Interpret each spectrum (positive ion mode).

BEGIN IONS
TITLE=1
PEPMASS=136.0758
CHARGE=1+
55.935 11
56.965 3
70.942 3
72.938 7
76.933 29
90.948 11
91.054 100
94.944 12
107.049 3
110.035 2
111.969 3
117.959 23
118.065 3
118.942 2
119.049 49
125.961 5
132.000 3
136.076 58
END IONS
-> Ion formula C8H10NO+; adduct and structure open. Observed at 0.4 min.
Fragment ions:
  136.076 C8H10NO+ precursor
  119.049 C8H7O+ (NH3 lost)
  91.054 C7H7+ (CH3NO lost)

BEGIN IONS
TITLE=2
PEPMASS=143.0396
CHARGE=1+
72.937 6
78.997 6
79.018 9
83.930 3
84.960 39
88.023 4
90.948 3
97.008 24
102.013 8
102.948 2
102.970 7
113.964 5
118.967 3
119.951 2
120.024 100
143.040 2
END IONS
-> Unassigned. Observed at 0.7 min.

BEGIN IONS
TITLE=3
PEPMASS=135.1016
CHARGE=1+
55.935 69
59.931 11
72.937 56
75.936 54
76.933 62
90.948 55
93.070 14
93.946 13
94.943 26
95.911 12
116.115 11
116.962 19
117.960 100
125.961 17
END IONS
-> No annotation. Observed at 0.8 min.

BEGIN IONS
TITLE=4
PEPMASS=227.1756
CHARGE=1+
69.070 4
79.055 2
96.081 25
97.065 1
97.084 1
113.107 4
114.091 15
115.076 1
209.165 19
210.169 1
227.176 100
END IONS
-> Ion formula C12H23N2O2+; adduct and structure open. Observed at 0.9 min.
Fragment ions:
  227.176 C12H23N2O2+ precursor
  209.165 C12H21N2O+ (H2O lost)
  115.076 C6H11O2+
  114.091 C6H12NO+
  113.107 C6H13N2+
  96.081 C6H10N+
  79.055 C6H7+
  69.070 C5H9+

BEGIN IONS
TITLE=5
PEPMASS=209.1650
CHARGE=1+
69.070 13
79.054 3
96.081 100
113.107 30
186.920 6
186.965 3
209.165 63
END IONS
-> Ion formula C12H21N2O+; adduct and structure open. Observed at 0.9 min.
Fragment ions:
  209.165 C12H21N2O+ precursor
  113.107 C6H13N2+ (C6H8O lost)
  96.081 C6H10N+
  69.070 C5H9+
Possible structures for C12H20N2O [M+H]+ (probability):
  12% 1-(3,4,5,6-tetrahydro-2H-azepin-7-yl)azepan-2-one, O=C1CCCCCN1C1=NCCCCC1
  88% something else

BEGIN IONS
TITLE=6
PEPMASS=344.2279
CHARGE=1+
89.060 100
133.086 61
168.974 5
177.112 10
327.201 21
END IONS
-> C14H30O8, seen as [M+NH4]+; assigned to heptaethylene glycol, OCCOCCOCCOCCOCCOCCOCCO. Likely class: Organooxygen compounds. Observed at 2.2 min.
Fragment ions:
  327.201 C14H31O8+ (NH3 lost)
  177.112 C8H17O4+
  133.086 C6H13O3+
  89.060 C4H9O2+
Possible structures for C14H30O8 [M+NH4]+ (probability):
  96% heptaethylene glycol, OCCOCCOCCOCCOCCOCCOCCO
  4% something else

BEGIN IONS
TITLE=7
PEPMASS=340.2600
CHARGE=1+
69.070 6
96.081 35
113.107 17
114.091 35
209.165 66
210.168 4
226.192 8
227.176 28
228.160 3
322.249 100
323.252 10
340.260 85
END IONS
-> Ion formula C18H34N3O3+; adduct and structure open. Observed at 2.4 min.
Fragment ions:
  340.260 C18H34N3O3+ precursor
  322.249 C18H32N3O2+ (H2O lost)
  227.176 C12H23N2O2+
  226.192 C12H24N3O+
  209.165 C12H21N2O+
  114.091 C6H12NO+
  113.107 C6H13N2+
  96.081 C6H10N+
  69.070 C5H9+

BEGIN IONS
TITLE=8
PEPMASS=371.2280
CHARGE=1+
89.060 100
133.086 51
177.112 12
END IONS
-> C16H34O9, seen as [M+H]+; assigned to Octaethylene glycol, OCCOCCOCCOCCOCCOCCOCCOCCO. Likely class: Organooxygen compounds. Observed at 2.5 min.
Fragment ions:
  177.112 C8H17O4+
  133.086 C6H13O3+
  89.060 C4H9O2+
Possible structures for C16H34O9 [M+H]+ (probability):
  92% Octaethylene glycol, OCCOCCOCCOCCOCCOCCOCCOCCO
  8% something else

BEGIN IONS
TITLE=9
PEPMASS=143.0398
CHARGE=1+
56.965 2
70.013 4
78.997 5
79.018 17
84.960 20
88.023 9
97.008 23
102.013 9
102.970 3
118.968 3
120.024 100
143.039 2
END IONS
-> No annotation. Observed at 2.5 min.

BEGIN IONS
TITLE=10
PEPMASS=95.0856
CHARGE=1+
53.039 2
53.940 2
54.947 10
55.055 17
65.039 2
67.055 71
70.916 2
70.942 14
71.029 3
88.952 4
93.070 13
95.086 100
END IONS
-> Ion formula C7H11+; adduct and structure open. Observed at 2.5 min.
Fragment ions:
  95.086 C7H11+ precursor
  67.055 C5H7+ (C2H4 lost)
  55.055 C4H7+ (C3H4 lost)

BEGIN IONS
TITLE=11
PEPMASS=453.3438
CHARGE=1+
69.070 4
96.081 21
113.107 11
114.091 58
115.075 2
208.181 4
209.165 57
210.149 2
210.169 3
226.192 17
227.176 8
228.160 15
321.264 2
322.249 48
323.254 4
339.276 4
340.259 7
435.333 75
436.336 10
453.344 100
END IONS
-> Ion formula C24H45N4O4+; adduct and structure open. Likely class: Lactams. Observed at 2.9 min.
Fragment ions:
  453.344 C24H45N4O4+ precursor
  435.333 C24H43N4O3+ (H2O lost)
  340.259 C18H34N3O3+
  339.276 C18H35N4O2+
  322.249 C18H32N3O2+
  228.160 C12H22NO3+
  227.176 C12H23N2O2+
  226.192 C12H24N3O+
  209.165 C12H21N2O+
  208.181 C12H22N3+
  114.091 C6H12NO+
  113.107 C6H13N2+
  96.081 C6H10N+
  69.070 C5H9+

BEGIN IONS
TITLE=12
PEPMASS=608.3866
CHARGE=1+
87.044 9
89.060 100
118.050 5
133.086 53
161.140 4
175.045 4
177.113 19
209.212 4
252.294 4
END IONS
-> C26H54O14, seen as [M+NH4]+; assigned to HO-PEG13-OH, OCCOCCOCCOCCOCCOCCOCCOCCOCCOCCOCCOCCOCCO. Likely class: Organooxygen compounds. Observed at 3.1 min.
Fragment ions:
  177.113 C8H17O4+
  133.086 C6H13O3+
  89.060 C4H9O2+
  87.044 C4H7O2+
Possible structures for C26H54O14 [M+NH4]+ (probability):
  96% HO-PEG13-OH, OCCOCCOCCOCCOCCOCCOCCOCCOCCOCCOCCOCCOCCO
  4% something else

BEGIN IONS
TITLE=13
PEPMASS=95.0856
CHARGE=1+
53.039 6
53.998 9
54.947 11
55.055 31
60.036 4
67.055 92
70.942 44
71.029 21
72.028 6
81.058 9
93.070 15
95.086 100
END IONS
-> Ion formula C7H11+; adduct and structure open. Observed at 3.2 min.
Fragment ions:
  95.086 C7H11+ precursor
  67.055 C5H7+ (C2H4 lost)
  55.055 C4H7+ (C3H4 lost)
  53.039 C4H5+ (C3H6 lost)

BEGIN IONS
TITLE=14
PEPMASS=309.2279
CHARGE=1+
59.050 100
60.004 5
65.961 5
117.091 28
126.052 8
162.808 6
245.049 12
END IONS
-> C15H33O6+; most likely C15H32O6 as [M+H]+. No structure assigned. Likely class: Organooxygen compounds. Observed at 3.4 min.
Fragment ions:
  117.091 C6H13O2+
  59.050 C3H7O+
Possible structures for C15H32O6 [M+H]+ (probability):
  28% PPG (5), CC(O)COC(C)COC(C)COC(C)COC(C)CO
  8% CC(O)COCC(C)OC(C)COCC(C)OC(C)CO
  4% CC(O)COC(C)COCC(C)OCC(C)OCC(C)O
  3% OCCCOCCCOCCCOCCCOCCCO
  57% something else

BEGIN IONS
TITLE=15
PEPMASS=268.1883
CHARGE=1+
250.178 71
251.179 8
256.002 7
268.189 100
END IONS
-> Ion formula C13H27NNaO3+; adduct and structure open. Observed at 4.7 min.
Fragment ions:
  268.189 C13H27NNaO3+ precursor
  250.178 C13H25NNaO2+ (H2O lost)

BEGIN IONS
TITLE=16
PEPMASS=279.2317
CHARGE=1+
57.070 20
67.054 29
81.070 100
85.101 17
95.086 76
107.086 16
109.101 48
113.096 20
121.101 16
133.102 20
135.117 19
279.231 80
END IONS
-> Ion formula C18H31O2+; adduct and structure open. Observed at 5.1 min.
Fragment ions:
  279.231 C18H31O2+ precursor
  135.117 C10H15+
  133.102 C10H13+
  121.101 C9H13+
  113.096 C7H13O+
  109.101 C8H13+
  107.086 C8H11+
  95.086 C7H11+
  85.101 C6H13+
  81.070 C6H9+
  67.054 C5H7+
  57.070 C4H9+

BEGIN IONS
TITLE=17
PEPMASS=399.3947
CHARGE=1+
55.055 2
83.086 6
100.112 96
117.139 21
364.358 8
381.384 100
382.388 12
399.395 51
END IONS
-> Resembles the [M+H]+ spectrum of 3-hydroxyoctadecanoyl amylamine (CCCCCCCCCCCCCCCC(O)CC(=O)NCCCCC, m/z 370.3680); the precursor differs by +CH3N. Ion C24H51N2O2+, neutral C24H50N2O2. The formula is firmer than the structure. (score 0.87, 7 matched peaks). Observed at 5.5 min.
Fragment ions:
  399.395 C24H51N2O2+ precursor
  381.384 C24H49N2O+ (H2O lost)
  117.139 C6H17N2+
  100.112 C6H14N+
  83.086 C6H11+
  55.055 C4H7+

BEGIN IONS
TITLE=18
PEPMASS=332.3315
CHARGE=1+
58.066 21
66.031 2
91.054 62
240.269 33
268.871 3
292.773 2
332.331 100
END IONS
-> Ion formula C23H42N+; adduct and structure open. Observed at 7.1 min.
Fragment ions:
  332.331 C23H42N+ precursor
  240.269 C16H34N+ (C7H8 lost)
  91.054 C7H7+
  58.066 C3H8N+

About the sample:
MS platform: Q Exactive
Run type: standard
Method: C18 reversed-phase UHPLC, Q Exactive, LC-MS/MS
Material: Sigma chemical standard mixture
Study: ONR - Primary - Standards
Tags: metabolomics, ONR, SEED, Standards
